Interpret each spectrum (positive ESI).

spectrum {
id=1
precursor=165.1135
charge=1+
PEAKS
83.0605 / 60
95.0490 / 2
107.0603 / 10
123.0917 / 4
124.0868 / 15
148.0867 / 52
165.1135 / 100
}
The ion is C8H13N4+. tR 762 s.
Peak assignments: 83.0605: C4H7N2+ | 107.0603: C6H7N2+ | 124.0868: C6H10N3+ | 148.0867: C8H10N3+ | 165.1135: C8H13N4+ precursor

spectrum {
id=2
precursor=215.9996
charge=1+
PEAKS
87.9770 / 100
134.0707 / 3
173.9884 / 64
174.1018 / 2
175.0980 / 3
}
Not annotated. tR 768 s.

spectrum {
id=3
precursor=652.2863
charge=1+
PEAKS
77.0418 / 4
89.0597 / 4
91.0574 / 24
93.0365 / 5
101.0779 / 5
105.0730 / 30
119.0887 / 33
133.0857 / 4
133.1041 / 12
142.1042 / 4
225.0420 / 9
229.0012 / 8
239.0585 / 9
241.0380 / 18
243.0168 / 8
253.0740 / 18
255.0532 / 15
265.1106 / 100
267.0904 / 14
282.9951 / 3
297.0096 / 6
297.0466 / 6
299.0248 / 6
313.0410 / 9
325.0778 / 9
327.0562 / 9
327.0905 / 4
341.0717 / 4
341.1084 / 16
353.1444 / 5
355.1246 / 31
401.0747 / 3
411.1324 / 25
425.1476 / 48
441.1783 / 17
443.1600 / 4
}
Not annotated. tR 784 s.

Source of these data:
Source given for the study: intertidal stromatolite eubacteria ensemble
Acquired on: Q Exactive
Material: pool water (dissolved organic matter)
Site: S6
Method: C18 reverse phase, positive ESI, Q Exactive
Setting: stromatolite barrage pool
Dataset: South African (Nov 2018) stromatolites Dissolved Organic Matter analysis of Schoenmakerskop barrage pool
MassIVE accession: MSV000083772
